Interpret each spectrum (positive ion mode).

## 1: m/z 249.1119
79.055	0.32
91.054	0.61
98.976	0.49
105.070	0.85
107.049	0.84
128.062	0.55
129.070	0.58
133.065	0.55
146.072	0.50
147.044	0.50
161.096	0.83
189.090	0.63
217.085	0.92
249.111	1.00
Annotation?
Composition C14H17O4+; not identified further. Confidence 0.99. Energy setting: 27.5.
Annotated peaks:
- m/z 79.055 C6H7+
- m/z 91.054 C7H7+
- m/z 105.070 C8H9+
- m/z 107.049 C7H7O+
- m/z 128.062 C10H8+•
- m/z 129.070 C10H9+
- m/z 133.065 C9H9O+
- m/z 146.072 C10H10O+•
- m/z 147.044 C9H7O2+
- m/z 161.096 C11H13O+ (C3H4O3 lost)
- m/z 189.090 C12H13O2+ (C2H4O2 lost)
- m/z 217.085 C13H13O3+ (CH4O lost)
- m/z 249.111 C14H17O4+ precursor

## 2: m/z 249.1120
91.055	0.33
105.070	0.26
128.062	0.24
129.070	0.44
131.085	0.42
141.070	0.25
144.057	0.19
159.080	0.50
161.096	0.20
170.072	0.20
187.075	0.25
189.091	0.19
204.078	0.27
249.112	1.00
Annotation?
Composition C14H17O4+; not identified further. Confidence 1.00. Energy setting: 27.5.
Annotated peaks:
- m/z 91.055 C7H7+
- m/z 105.070 C8H9+
- m/z 128.062 C10H8+•
- m/z 129.070 C10H9+
- m/z 131.085 C10H11+
- m/z 141.070 C11H9+
- m/z 144.057 C10H8O+•
- m/z 159.080 C11H11O+ (C3H6O3 lost)
- m/z 161.096 C11H13O+ (C3H4O3 lost)
- m/z 170.072 C12H10O+•
- m/z 187.075 C12H11O2+ (C2H6O2 lost)
- m/z 189.091 C12H13O2+ (C2H4O2 lost)
- m/z 204.078 C12H12O3+•
- m/z 249.112 C14H17O4+ precursor

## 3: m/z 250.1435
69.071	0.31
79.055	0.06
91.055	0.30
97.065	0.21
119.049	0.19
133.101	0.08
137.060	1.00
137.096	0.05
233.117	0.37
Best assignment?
Composition C14H20NO3+; not identified further. Confidence 0.99. Energy setting: 27.5.
Annotated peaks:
- m/z 69.071 C5H9+
- m/z 79.055 C6H7+
- m/z 91.055 C7H7+
- m/z 97.065 C6H9O+
- m/z 119.049 C8H7O+
- m/z 133.101 C10H13+
- m/z 137.060 C8H9O2+
- m/z 137.096 C9H13O+
- m/z 233.117 C14H17O3+ (NH3 lost)

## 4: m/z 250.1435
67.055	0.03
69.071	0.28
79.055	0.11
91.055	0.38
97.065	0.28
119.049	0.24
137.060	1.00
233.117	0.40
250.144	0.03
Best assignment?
Composition C14H20NO3+; not identified further. Confidence 0.99. Energy setting: 27.5.
Annotated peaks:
- m/z 69.071 C5H9+
- m/z 79.055 C6H7+
- m/z 91.055 C7H7+
- m/z 97.065 C6H9O+
- m/z 119.049 C8H7O+
- m/z 137.060 C8H9O2+
- m/z 233.117 C14H17O3+ (NH3 lost)
- m/z 250.144 C14H20NO3+ precursor

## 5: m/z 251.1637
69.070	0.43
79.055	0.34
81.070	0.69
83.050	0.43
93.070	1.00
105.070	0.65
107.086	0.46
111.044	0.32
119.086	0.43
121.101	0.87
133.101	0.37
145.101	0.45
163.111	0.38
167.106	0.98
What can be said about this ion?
C15H23O3+; most likely C15H22O3 as [M+H]+. No structure assigned. Confidence 0.77. Energy setting: 27.5.
Annotated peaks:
- m/z 69.070 C5H9+
- m/z 79.055 C6H7+
- m/z 81.070 C6H9+
- m/z 83.050 C5H7O+
- m/z 93.070 C7H9+
- m/z 105.070 C8H9+
- m/z 107.086 C8H11+
- m/z 111.044 C6H7O2+
- m/z 119.086 C9H11+
- m/z 121.101 C9H13+
- m/z 133.101 C10H13+
- m/z 145.101 C11H13+
- m/z 163.111 C11H15O+ (C4H8O2 lost)
- m/z 167.106 C10H15O2+ (C5H8O lost)

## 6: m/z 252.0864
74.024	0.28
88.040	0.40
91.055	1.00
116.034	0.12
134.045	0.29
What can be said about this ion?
[M+H]+ of Phenylacetylaspartic acid (C12H13NO5); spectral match. OC(=O)CC(NC(=O)Cc1ccccc1)C(=O)O. Energy setting: 27.5.
Annotated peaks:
- m/z 74.024 C2H4NO2+
- m/z 88.040 C3H6NO2+
- m/z 91.055 C7H7+ benzyl/tropylium
- m/z 116.034 C4H6NO3+
- m/z 134.045 C4H8NO4+ (*NC(CC(=O)O)C(=O)O)

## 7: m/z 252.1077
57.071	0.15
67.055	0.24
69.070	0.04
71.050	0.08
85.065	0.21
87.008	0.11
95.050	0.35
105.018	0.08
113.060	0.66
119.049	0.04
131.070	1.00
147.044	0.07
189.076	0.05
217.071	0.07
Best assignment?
Composition C9H18NO7+; not identified further. Confidence 1.00. Energy setting: 27.5.
Annotated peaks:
- m/z 57.071 C4H9+
- m/z 67.055 C5H7+
- m/z 71.050 C4H7O+
- m/z 85.065 C5H9O+
- m/z 87.008 C3H3O3+
- m/z 95.050 C6H7O+
- m/z 105.018 C3H5O4+
- m/z 113.060 C6H9O2+
- m/z 131.070 C6H11O3+
- m/z 189.076 C8H13O5+ (CH5NO2 lost)
- m/z 217.071 C9H13O6+ (H2O + NH3 lost)

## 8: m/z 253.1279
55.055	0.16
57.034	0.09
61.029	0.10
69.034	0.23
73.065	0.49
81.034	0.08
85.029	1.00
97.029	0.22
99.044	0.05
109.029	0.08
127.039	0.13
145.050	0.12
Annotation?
C10H21O7+; most likely C10H20O7 as [M+H]+. No structure assigned. Confidence 0.99. Energy setting: 27.5.
Annotated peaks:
- m/z 55.055 C4H7+
- m/z 57.034 C3H5O+
- m/z 61.029 C2H5O2+
- m/z 69.034 C4H5O+
- m/z 73.065 C4H9O+
- m/z 81.034 C5H5O+
- m/z 85.029 C4H5O2+
- m/z 97.029 C5H5O2+
- m/z 99.044 C5H7O2+
- m/z 109.029 C6H5O2+
- m/z 127.039 C6H7O3+

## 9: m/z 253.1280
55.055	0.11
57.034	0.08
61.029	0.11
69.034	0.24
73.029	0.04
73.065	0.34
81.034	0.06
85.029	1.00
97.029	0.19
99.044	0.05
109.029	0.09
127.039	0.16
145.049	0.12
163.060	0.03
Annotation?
C10H21O7+; most likely C10H20O7 as [M+H]+. No structure assigned. Confidence 0.99. Energy setting: 27.5.
Annotated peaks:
- m/z 55.055 C4H7+
- m/z 57.034 C3H5O+
- m/z 61.029 C2H5O2+
- m/z 69.034 C4H5O+
- m/z 73.065 C4H9O+
- m/z 81.034 C5H5O+
- m/z 85.029 C4H5O2+
- m/z 97.029 C5H5O2+
- m/z 99.044 C5H7O2+
- m/z 109.029 C6H5O2+
- m/z 127.039 C6H7O3+

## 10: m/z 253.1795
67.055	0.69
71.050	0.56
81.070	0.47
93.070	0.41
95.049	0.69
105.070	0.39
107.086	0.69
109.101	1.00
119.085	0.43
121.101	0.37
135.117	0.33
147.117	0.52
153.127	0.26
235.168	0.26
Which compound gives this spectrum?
Composition C15H25O3+; not identified further. Confidence 1.00. Energy setting: 27.5.
Annotated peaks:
- m/z 67.055 C5H7+
- m/z 71.050 C4H7O+
- m/z 81.070 C6H9+
- m/z 93.070 C7H9+
- m/z 95.049 C6H7O+
- m/z 105.070 C8H9+
- m/z 107.086 C8H11+
- m/z 109.101 C8H13+
- m/z 119.085 C9H11+
- m/z 121.101 C9H13+
- m/z 135.117 C10H15+
- m/z 147.117 C11H15+
- m/z 153.127 C10H17O+
- m/z 235.168 C15H23O2+ (H2O lost)

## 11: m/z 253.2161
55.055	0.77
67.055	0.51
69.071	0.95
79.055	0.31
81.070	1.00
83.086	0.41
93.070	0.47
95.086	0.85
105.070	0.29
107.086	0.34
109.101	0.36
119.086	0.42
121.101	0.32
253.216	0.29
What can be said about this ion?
Composition C16H29O2+; not identified further. Confidence 1.00. Energy setting: 27.5.
Annotated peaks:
- m/z 55.055 C4H7+
- m/z 67.055 C5H7+
- m/z 69.071 C5H9+
- m/z 79.055 C6H7+
- m/z 81.070 C6H9+
- m/z 83.086 C6H11+
- m/z 93.070 C7H9+
- m/z 95.086 C7H11+
- m/z 105.070 C8H9+
- m/z 107.086 C8H11+
- m/z 109.101 C8H13+
- m/z 119.086 C9H11+
- m/z 121.101 C9H13+
- m/z 253.216 C16H29O2+ precursor

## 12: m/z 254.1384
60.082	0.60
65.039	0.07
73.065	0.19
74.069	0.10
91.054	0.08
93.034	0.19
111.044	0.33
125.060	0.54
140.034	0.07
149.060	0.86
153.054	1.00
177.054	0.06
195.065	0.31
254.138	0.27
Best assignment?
Composition C13H20NO4+; not identified further. Class: Carboxylic acids and derivatives. Confidence 1.00. Energy setting: 27.5.
Annotated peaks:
- m/z 60.082 C3H10N+
- m/z 65.039 C5H5+
- m/z 73.065 C4H9O+
- m/z 91.054 C7H7+
- m/z 93.034 C6H5O+
- m/z 111.044 C6H7O2+
- m/z 125.060 C7H9O2+
- m/z 140.034 C6H6NO3+
- m/z 149.060 C9H9O2+
- m/z 153.054 C8H9O3+
- m/z 177.054 C10H9O3+ (C3H11NO lost)
- m/z 195.065 C10H11O4+ (C3H9N lost)
- m/z 254.138 C13H20NO4+ precursor

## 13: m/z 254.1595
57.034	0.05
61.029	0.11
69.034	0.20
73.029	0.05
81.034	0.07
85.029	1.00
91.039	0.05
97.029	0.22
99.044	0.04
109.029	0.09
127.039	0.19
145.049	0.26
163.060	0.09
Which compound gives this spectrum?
C10H24NO6+; most likely C10H20O6 as [M+NH4]+. No structure assigned. Confidence 0.97. Energy setting: 27.5.
Annotated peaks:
- m/z 57.034 C3H5O+
- m/z 61.029 C2H5O2+
- m/z 69.034 C4H5O+
- m/z 73.029 C3H5O2+
- m/z 81.034 C5H5O+
- m/z 85.029 C4H5O2+
- m/z 91.039 C3H7O3+
- m/z 97.029 C5H5O2+
- m/z 99.044 C5H7O2+
- m/z 109.029 C6H5O2+
- m/z 127.039 C6H7O3+
Candidates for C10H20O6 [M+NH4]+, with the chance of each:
- 29% Butyl-a-glucopyranoside, CCCCOC1OC(CO)C(O)C(O)C1O
- 9% 2-butan-2-yloxy-6-(hydroxymethyl)oxane-3,4,5-triol, CCC(C)OC1OC(CO)C(O)C(O)C1O
- 7% 2-(hydroxymethyl)-6-(2-methylpropoxy)oxane-3,4,5-triol, CC(C)COC1OC(CO)C(O)C(O)C1O
- 3% n-butyl-beta-d-fructopyranoside, CCCCOC1(CO)OCC(O)C(O)C1O
- 52% not listed

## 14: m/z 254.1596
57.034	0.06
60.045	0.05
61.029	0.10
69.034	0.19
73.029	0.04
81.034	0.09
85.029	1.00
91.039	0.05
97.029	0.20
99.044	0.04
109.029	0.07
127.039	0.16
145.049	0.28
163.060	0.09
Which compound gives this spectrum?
C10H24NO6+; most likely C10H20O6 as [M+NH4]+. No structure assigned. Confidence 0.97. Energy setting: 27.5.
Annotated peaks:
- m/z 57.034 C3H5O+
- m/z 61.029 C2H5O2+
- m/z 69.034 C4H5O+
- m/z 81.034 C5H5O+
- m/z 85.029 C4H5O2+
- m/z 91.039 C3H7O3+
- m/z 97.029 C5H5O2+
- m/z 109.029 C6H5O2+
- m/z 127.039 C6H7O3+
Candidates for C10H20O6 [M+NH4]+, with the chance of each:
- 29% Butyl-a-glucopyranoside, CCCCOC1OC(CO)C(O)C(O)C1O
- 9% 2-butan-2-yloxy-6-(hydroxymethyl)oxane-3,4,5-triol, CCC(C)OC1OC(CO)C(O)C(O)C1O
- 7% 2-(hydroxymethyl)-6-(2-methylpropoxy)oxane-3,4,5-triol, CC(C)COC1OC(CO)C(O)C(O)C1O
- 3% n-butyl-beta-d-fructopyranoside, CCCCOC1(CO)OCC(O)C(O)C1O
- 52% not listed

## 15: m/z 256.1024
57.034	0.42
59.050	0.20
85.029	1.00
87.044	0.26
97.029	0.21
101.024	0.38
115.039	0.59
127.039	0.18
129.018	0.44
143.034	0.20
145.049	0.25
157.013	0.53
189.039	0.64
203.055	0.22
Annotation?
C8H18NO8+; most likely C8H14O8 as [M+NH4]+. No structure assigned. Confidence 0.94. Energy setting: 27.5.
Annotated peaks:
- m/z 57.034 C3H5O+
- m/z 59.050 C3H7O+
- m/z 85.029 C4H5O2+
- m/z 87.044 C4H7O2+
- m/z 97.029 C5H5O2+
- m/z 101.024 C4H5O3+
- m/z 115.039 C5H7O3+
- m/z 127.039 C6H7O3+
- m/z 129.018 C5H5O4+
- m/z 143.034 C6H7O4+
- m/z 145.049 C6H9O4+
- m/z 157.013 C6H5O5+ (C2H13NO3 lost)
- m/z 189.039 C7H9O6+ (CH9NO2 lost)
- m/z 203.055 C8H11O6+ (2 H2O + NH3 lost)

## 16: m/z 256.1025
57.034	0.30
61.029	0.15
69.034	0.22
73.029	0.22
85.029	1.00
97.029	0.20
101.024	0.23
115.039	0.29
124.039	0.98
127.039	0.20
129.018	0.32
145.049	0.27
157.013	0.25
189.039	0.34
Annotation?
Composition C8H18NO8+; not identified further. Confidence 1.00. Energy setting: 27.5.
Annotated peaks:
- m/z 57.034 C3H5O+
- m/z 61.029 C2H5O2+
- m/z 69.034 C4H5O+
- m/z 73.029 C3H5O2+
- m/z 85.029 C4H5O2+
- m/z 97.029 C5H5O2+
- m/z 101.024 C4H5O3+
- m/z 115.039 C5H7O3+
- m/z 127.039 C6H7O3+
- m/z 129.018 C5H5O4+
- m/z 145.049 C6H9O4+
- m/z 157.013 C6H5O5+ (C2H13NO3 lost)
- m/z 189.039 C7H9O6+ (CH9NO2 lost)

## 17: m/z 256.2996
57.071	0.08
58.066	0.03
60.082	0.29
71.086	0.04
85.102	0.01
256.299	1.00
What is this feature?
Trimethyltetradecylammonium, CCCCCCCCCCCCCC[N+](C)(C)C or a close isomer (C17H38N, [M]+). Confidence 0.94. Energy setting: 27.5.
Annotated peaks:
- m/z 57.071 C4H9+
- m/z 58.066 C3H8N+
- m/z 60.082 C3H10N+
- m/z 71.086 C5H11+
- m/z 85.102 C6H13+
- m/z 256.299 C17H38N+ precursor
Candidates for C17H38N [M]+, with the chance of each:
- 94% Trimethyltetradecylammonium, CCCCCCCCCCCCCC[N+](C)(C)C
- 6% not listed

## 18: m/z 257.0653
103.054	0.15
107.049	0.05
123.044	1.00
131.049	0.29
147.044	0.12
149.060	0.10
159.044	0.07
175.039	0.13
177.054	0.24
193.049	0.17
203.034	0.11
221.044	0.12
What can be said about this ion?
C11H13O7+; most likely C11H12O7 as [M+H]+. No structure assigned. Confidence 0.96. Energy setting: 27.5.
Annotated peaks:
- m/z 103.054 C8H7+
- m/z 107.049 C7H7O+
- m/z 123.044 C7H7O2+
- m/z 131.049 C9H7O+
- m/z 147.044 C9H7O2+
- m/z 149.060 C9H9O2+
- m/z 159.044 C10H7O2+ (CH6O5 lost)
- m/z 175.039 C10H7O3+ (CH6O4 lost)
- m/z 177.054 C10H9O3+ (CH4O4 lost)
- m/z 193.049 C10H9O4+ (CH2O2 + H2O lost)
- m/z 203.034 C11H7O4+ (3 H2O lost)
- m/z 221.044 C11H9O5+ (2 H2O lost)
Candidates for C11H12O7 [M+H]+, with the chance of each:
- 23% 2-[(3,4-dihydroxyphenyl)methyl]-2-hydroxybutanedioic acid, O=C(O)CC(O)(Cc1ccc(O)c(O)c1)C(=O)O
- 8% Piscidic Acid, O=C(O)C(O)C(O)(Cc1ccc(O)cc1)C(=O)O
- 69% not listed

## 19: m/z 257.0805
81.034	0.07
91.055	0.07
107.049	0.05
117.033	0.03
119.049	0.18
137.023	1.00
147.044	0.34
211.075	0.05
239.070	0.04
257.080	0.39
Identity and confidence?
[M+H]+ of isoliquiritigenin (C15H12O4); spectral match. O=C(C=Cc1ccc(O)cc1)c1ccc(O)cc1O Could also be Liquiritigenin (O=C1CC(c2ccc(O)cc2)Oc2cc(O)ccc21). Energy setting: 27.5.
Annotated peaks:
- m/z 81.034 C5H5O+
- m/z 91.055 C7H7+
- m/z 107.049 C7H7O+
- m/z 117.033 C8H5O+
- m/z 119.049 C8H7O+
- m/z 137.023 C7H5O3+
- m/z 147.044 C9H7O2+
- m/z 211.075 C14H11O2+ (CH2O2 lost)
- m/z 239.070 C15H11O3+ (H2O lost)
- m/z 257.080 C15H13O4+ precursor

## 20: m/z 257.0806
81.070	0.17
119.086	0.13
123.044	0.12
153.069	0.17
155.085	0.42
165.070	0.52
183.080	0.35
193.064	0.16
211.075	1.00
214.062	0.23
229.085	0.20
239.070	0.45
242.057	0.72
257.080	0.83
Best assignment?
C15H13O4+; most likely C15H12O4 as [M+H]+. No structure assigned. Confidence 0.86. Energy setting: 27.5.
Annotated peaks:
- m/z 123.044 C7H7O2+
- m/z 153.069 C12H9+
- m/z 155.085 C12H11+
- m/z 165.070 C13H9+ (C2H4O4 lost)
- m/z 183.080 C13H11O+ (C2H2O3 lost)
- m/z 193.064 C14H9O+ (CH2O2 + H2O lost)
- m/z 211.075 C14H11O2+ (CH2O2 lost)
- m/z 214.062 C13H10O3+•
- m/z 229.085 C14H13O3+ (CO lost)
- m/z 239.070 C15H11O3+ (H2O lost)
- m/z 242.057 C14H10O4+•
- m/z 257.080 C15H13O4+ precursor
Candidates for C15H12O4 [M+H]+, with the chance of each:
- 7% CC1=CC(=O)C2=C(CCC23C(=O)C=C(C)C3=O)C1=O
- 6% 6,7-dihydroxy-1,8-dimethylxanthen-3-one, Cc1cc(=O)cc2oc3cc(O)c(O)c(C)c3cc1-2
- 4% CC1=CC(=O)C(CC2=CC(=O)C(C)=CC2=O)=CC1=O
- 3% 3-hydroxy-2,2-dimethylbenzo[h]chromene-5,6-dione, CC1(C)OC2=C(C=C1O)C(=O)C(=O)c1ccccc12
- 80% not listed

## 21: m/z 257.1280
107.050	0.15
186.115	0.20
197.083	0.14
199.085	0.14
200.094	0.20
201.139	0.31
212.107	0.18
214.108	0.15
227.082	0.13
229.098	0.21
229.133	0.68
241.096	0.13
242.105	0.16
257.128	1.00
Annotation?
Composition C15H17N2O2+; not identified further. Confidence 1.00. Energy setting: 27.5.
Annotated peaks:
- m/z 107.050 C7H7O+
- m/z 186.115 C12H14N2+•
- m/z 197.083 C13H11NO+•
- m/z 200.094 C12H12N2O+•
- m/z 201.139 C13H17N2+ (C2O2 lost)
- m/z 212.107 C14H14NO+ (CH3NO lost)
- m/z 227.082 C13H11N2O2+ (C2H6 lost)
- m/z 229.098 C13H13N2O2+ (C2H4 lost)
- m/z 229.133 C14H17N2O+ (CO lost)
- m/z 241.096 C14H13N2O2+ (CH4 lost)
- m/z 242.105 C14H14N2O2+•
- m/z 257.128 C15H17N2O2+ precursor

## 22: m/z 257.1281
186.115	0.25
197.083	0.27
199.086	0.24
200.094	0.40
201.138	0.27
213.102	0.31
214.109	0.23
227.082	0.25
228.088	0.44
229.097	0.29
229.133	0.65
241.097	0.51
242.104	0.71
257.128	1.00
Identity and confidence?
Best ion formula, uncertain: C15H17N2O2+. Confidence 0.82. Energy setting: 27.5.
Annotated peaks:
- m/z 186.115 C12H14N2+•
- m/z 197.083 C13H11NO+•
- m/z 200.094 C12H12N2O+•
- m/z 201.138 C13H17N2+ (C2O2 lost)
- m/z 213.102 C13H13N2O+ (C2H4O lost)
- m/z 227.082 C13H11N2O2+ (C2H6 lost)
- m/z 229.097 C13H13N2O2+ (C2H4 lost)
- m/z 229.133 C14H17N2O+ (CO lost)
- m/z 241.097 C14H13N2O2+ (CH4 lost)
- m/z 242.104 C14H14N2O2+•
- m/z 257.128 C15H17N2O2+ precursor

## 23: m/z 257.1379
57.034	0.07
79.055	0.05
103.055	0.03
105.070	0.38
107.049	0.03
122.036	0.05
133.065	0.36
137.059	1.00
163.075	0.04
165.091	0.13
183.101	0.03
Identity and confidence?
C13H21O5+; most likely C13H20O5 as [M+H]+. No structure assigned. Confidence 1.00. Energy setting: 27.5.
Annotated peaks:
- m/z 57.034 C3H5O+
- m/z 79.055 C6H7+
- m/z 105.070 C8H9+
- m/z 133.065 C9H9O+
- m/z 137.059 C8H9O2+
- m/z 165.091 C10H13O2+ (C3H8O3 lost)
Candidates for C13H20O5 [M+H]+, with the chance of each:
- 50% 2-[4-(3-Hydroxypropyl)-2-methoxyphenoxy]-1,3-propanediol, COc1cc(CCCO)ccc1OC(CO)CO
- 50% not listed

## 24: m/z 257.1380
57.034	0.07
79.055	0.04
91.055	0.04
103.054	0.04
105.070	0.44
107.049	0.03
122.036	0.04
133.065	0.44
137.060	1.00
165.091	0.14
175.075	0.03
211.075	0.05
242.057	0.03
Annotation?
C13H21O5+; most likely C13H20O5 as [M+H]+. No structure assigned. Confidence 0.99. Energy setting: 27.5.
Annotated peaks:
- m/z 57.034 C3H5O+
- m/z 105.070 C8H9+
- m/z 133.065 C9H9O+
- m/z 137.060 C8H9O2+
- m/z 165.091 C10H13O2+ (C3H8O3 lost)
Candidates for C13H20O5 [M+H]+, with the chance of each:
- 50% 2-[4-(3-Hydroxypropyl)-2-methoxyphenoxy]-1,3-propanediol, COc1cc(CCCO)ccc1OC(CO)CO
- 50% not listed

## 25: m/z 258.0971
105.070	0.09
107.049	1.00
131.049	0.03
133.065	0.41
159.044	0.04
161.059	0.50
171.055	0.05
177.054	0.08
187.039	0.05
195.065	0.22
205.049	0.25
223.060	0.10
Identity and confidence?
C11H16NO6+; most likely C11H12O6 as [M+NH4]+. No structure assigned. Confidence 0.98. Energy setting: 27.5.
Annotated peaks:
- m/z 105.070 C8H9+
- m/z 107.049 C7H7O+
- m/z 133.065 C9H9O+
- m/z 159.044 C10H7O2+ (CH9NO4 lost)
- m/z 161.059 C10H9O2+ (CH7NO4 lost)
- m/z 187.039 C11H7O3+ (H9NO3 lost)
- m/z 195.065 C10H11O4+ (CH5NO2 lost)
- m/z 205.049 C11H9O4+ (2 H2O + NH3 lost)
- m/z 223.060 C11H11O5+ (H2O + NH3 lost)
Candidates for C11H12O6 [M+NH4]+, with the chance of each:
- 32% Eucomic acid, O=C(O)CC(O)(Cc1ccc(O)cc1)C(=O)O
- 68% not listed

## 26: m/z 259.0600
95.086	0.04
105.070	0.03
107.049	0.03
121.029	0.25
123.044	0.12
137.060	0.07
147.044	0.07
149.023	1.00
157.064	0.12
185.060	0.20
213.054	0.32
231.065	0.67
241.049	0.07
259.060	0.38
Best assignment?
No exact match. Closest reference: Brazilein, O=C1C=CC2=C3c4cc(O)c(O)cc4CC3(O)COC2=C1 ([M+H]+ 285.0757), shifted by -26.0157 (-C2H2). Ion C14H11O5+, neutral C14H10O5. The scaffold is a hypothesis. Energy setting: 27.5.
Annotated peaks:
- m/z 121.029 C7H5O2+
- m/z 123.044 C7H7O2+
- m/z 147.044 C9H7O2+
- m/z 149.023 C8H5O3+
- m/z 185.060 C12H9O2+ (C2H2O3 lost)
- m/z 213.054 C13H9O3+ (CH2O2 lost)
- m/z 231.065 C13H11O4+ (CO lost)
- m/z 241.049 C14H9O4+ (H2O lost)
- m/z 259.060 C14H11O5+ precursor

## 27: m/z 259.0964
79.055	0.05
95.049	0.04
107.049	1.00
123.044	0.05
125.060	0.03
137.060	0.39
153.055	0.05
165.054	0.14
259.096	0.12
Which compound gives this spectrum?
Composition C15H15O4+; not identified further. Confidence 1.00. Energy setting: 27.5.
Annotated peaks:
- m/z 79.055 C6H7+
- m/z 107.049 C7H7O+
- m/z 123.044 C7H7O2+
- m/z 137.060 C8H9O2+
- m/z 153.055 C8H9O3+
- m/z 165.054 C9H9O3+ (C6H6O lost)
- m/z 259.096 C15H15O4+ precursor

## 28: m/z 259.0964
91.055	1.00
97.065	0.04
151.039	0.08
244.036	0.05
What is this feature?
C15H15O4+; most likely C15H14O4 as [M+H]+. No structure assigned. Confidence 0.97. Energy setting: 27.5.
Annotated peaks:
- m/z 91.055 C7H7+
- m/z 151.039 C8H7O3+

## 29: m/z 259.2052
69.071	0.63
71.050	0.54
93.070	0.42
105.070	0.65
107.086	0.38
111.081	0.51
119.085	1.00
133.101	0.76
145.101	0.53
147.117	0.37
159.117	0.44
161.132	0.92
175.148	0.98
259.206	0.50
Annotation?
Composition C18H27O+; not identified further. Confidence 1.00. Energy setting: 27.5.
Annotated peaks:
- m/z 69.071 C5H9+
- m/z 71.050 C4H7O+
- m/z 93.070 C7H9+
- m/z 105.070 C8H9+
- m/z 107.086 C8H11+
- m/z 111.081 C7H11O+
- m/z 119.085 C9H11+
- m/z 133.101 C10H13+
- m/z 145.101 C11H13+
- m/z 147.117 C11H15+
- m/z 159.117 C12H15+
- m/z 161.132 C12H17+ (C6H10O lost)
- m/z 175.148 C13H19+ (C5H8O lost)
- m/z 259.206 C18H27O+ precursor

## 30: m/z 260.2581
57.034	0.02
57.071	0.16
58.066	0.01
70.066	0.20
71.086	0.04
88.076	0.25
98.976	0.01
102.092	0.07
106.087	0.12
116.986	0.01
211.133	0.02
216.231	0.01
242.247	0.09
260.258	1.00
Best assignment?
Composition C15H34NO2+; not identified further. Confidence 1.00. Energy setting: 27.5.
Annotated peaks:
- m/z 57.034 C3H5O+
- m/z 57.071 C4H9+
- m/z 71.086 C5H11+
- m/z 216.231 C13H30NO+ (C2H4O lost)
- m/z 242.247 C15H32NO+ (H2O lost)
- m/z 260.258 C15H34NO2+ precursor

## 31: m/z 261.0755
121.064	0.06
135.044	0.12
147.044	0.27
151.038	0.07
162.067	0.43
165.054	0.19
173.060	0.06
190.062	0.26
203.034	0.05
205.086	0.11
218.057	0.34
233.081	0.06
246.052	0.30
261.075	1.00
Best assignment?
Composition C14H13O5+; not identified further. Confidence 1.00. Energy setting: 27.5.
Annotated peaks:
- m/z 121.064 C8H9O+
- m/z 135.044 C8H7O2+
- m/z 147.044 C9H7O2+
- m/z 151.038 C8H7O3+
- m/z 162.067 C10H10O2+•
- m/z 165.054 C9H9O3+ (C5H4O2 lost)
- m/z 173.060 C11H9O2+ (C3H4O3 lost)
- m/z 190.062 C11H10O3+•
- m/z 203.034 C11H7O4+ (C3H6O lost)
- m/z 205.086 C12H13O3+ (C2O2 lost)
- m/z 218.057 C12H10O4+•
- m/z 233.081 C13H13O4+ (CO lost)
- m/z 246.052 C13H10O5+•
- m/z 261.075 C14H13O5+ precursor

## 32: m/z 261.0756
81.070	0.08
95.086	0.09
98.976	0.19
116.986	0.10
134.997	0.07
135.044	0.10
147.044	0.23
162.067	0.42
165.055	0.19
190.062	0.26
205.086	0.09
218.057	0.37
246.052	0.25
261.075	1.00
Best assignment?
Composition C14H13O5+; not identified further. Confidence 1.00. Energy setting: 27.5.
Annotated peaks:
- m/z 81.070 C6H9+
- m/z 135.044 C8H7O2+
- m/z 147.044 C9H7O2+
- m/z 162.067 C10H10O2+•
- m/z 165.055 C9H9O3+ (C5H4O2 lost)
- m/z 190.062 C11H10O3+•
- m/z 205.086 C12H13O3+ (C2O2 lost)
- m/z 218.057 C12H10O4+•
- m/z 246.052 C13H10O5+•
- m/z 261.075 C14H13O5+ precursor

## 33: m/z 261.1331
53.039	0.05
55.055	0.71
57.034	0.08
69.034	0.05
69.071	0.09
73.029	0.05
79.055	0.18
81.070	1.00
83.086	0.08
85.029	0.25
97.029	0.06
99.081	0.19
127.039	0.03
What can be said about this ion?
Composition C12H21O6+; not identified further. Confidence 1.00. Energy setting: 27.5.
Annotated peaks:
- m/z 53.039 C4H5+
- m/z 55.055 C4H7+
- m/z 57.034 C3H5O+
- m/z 69.034 C4H5O+
- m/z 69.071 C5H9+
- m/z 73.029 C3H5O2+
- m/z 79.055 C6H7+
- m/z 81.070 C6H9+
- m/z 83.086 C6H11+
- m/z 85.029 C4H5O2+
- m/z 97.029 C5H5O2+
- m/z 99.081 C6H11O+

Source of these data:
Organism listed for the study: Cercis glabra
Instrument: Q Exactive
Dataset: Reference metabolome of Cercis glabra, several tissues, redundant spectra removed
